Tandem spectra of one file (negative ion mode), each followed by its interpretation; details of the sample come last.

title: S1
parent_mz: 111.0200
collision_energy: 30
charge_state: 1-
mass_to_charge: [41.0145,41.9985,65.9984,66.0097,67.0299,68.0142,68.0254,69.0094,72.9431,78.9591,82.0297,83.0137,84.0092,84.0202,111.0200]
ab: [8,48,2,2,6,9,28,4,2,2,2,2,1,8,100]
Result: Ion C4H3N2O2-, likely [M-H]- of C4H4N2O2; structure open. RT = 2.4 min.
Peak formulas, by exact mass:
- 41.9985: CNO-
- 67.0299: C3H3N2-
- 68.0142: C3H2NO-
- 69.0094: C2HN2O-
- 111.0200: C4H3N2O2- precursor
Candidates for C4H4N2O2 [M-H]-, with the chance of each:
- Uracil, O=c1cc[nH]c(=O)[nH]1: 19%
- 4-hydroxy-1H-pyrimidin-6-one, O=c1cc(O)nc[nH]1: 11%
- none of these: 70%

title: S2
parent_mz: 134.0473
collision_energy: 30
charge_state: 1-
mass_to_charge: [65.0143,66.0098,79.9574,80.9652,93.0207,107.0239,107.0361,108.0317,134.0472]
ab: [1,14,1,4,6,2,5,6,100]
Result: Ion C5H4N5-, likely [M-H]- of C5H5N5; structure open. RT = 2.4 min.
Peak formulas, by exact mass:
- 65.0143: C3HN2-
- 107.0361: C4H3N4-
- 134.0472: C5H4N5- precursor

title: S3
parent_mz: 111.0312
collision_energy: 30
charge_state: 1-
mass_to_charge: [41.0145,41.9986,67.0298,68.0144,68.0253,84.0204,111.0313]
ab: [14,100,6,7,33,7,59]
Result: Ion formula C3H3N4O-; adduct and structure open. RT = 2.5 min.
Peak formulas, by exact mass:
- 41.9986: CNO-
- 111.0313: C3H3N4O- precursor

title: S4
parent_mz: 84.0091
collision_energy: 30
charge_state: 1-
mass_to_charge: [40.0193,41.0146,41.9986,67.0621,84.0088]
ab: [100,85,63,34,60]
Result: Ion C3H2NO2-, likely [M-H]- of C3H3NO2; structure open. RT = 2.5 min.
Peak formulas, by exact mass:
- 40.0193: C2H2N-
- 41.9986: CNO-
- 84.0088: C3H2NO2- precursor
Candidates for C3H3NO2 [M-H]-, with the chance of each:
- Cyanoacetic acid, N#CCC(=O)O: 49%
- 1H-azirine-2-carboxylic acid, O=C(O)C1=CN1: 17%
- none of these: 34%

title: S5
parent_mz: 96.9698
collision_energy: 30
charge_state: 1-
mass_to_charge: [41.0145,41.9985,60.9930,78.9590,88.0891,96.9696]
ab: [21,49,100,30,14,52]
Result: Ion formula CH2ClO3-; adduct and structure open. RT = 2.5 min.
Peak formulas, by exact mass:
- 60.9930: CHO3-
- 78.9590: CClO2-
- 96.9696: CH2ClO3- precursor
Candidates, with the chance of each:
- chloromethanetriol, OC(O)(O)Cl as [M-H]-: 34%
- Carbonic acid, O=C(O)O as [M+Cl]-: 15%
- none of these: 51%

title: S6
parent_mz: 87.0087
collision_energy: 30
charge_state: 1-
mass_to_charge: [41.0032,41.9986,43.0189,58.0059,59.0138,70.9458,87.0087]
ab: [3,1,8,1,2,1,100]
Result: Ion formula C3H3O3-; adduct and structure open. RT = 2.5 min.
Peak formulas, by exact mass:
- 41.0032: C2HO-
- 43.0189: C2H3O-
- 59.0138: C2H3O2-
- 87.0087: C3H3O3- precursor

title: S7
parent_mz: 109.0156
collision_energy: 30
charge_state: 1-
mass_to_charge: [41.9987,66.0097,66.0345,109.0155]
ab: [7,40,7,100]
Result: Ion C3HN4O-, likely [M-H]- of C3H2N4O; structure open. RT = 2.5 min.
Peak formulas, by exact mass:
- 41.9987: CNO-
- 109.0155: C3HN4O- precursor
Candidates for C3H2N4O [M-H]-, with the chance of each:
- N#Cc1n[nH]c(=O)[nH]1 (in silico): 7%
- 1,3-dicyanourea, N#CNC(=O)NC#N: 5%
- none of these: 88%

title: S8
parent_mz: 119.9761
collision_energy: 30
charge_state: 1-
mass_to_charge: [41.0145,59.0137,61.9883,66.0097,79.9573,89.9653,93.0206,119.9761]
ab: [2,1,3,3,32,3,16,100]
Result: Ion C2H2NO3S-, likely [M-H]- of C2H3NO3S; structure open. RT = 2.5 min.
Peak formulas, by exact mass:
- 89.9653: CNO2S-
- 119.9761: C2H2NO3S- precursor
Candidates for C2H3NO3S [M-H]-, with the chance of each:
- cyanomethanesulfonic acid, N#CCS(=O)(=O)O: 42%
- N-(oxomethylidene)methanesulfonamide, CS(=O)(=O)N=C=O: 7%
- methyl azanylidynemethanesulfonate, COS(=O)(=O)C#N: 7%
- 1H-azirine-2-sulfonic acid, O=S(=O)(O)C1=CN1: 4%
- none of these: 40%

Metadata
Acquired on: Thermo Orbitrap Exploris 120
Preparation in this study: Cells scraped in cold 80% methanol, sonicated, dried under nitrogen, reconstituted; HILIC (BEH Amide) negative-mode Orbitrap Exploris 120, m/z 70-1050, MS2 HCD; pooled QC injected every 10 runs.
Run details: run type: pooled QC; material: Tumor cells; chromatography: HILIC; ACQUITY UPLC BEH Amide (150 x 2.1 mm, 1.7 μm)
Project: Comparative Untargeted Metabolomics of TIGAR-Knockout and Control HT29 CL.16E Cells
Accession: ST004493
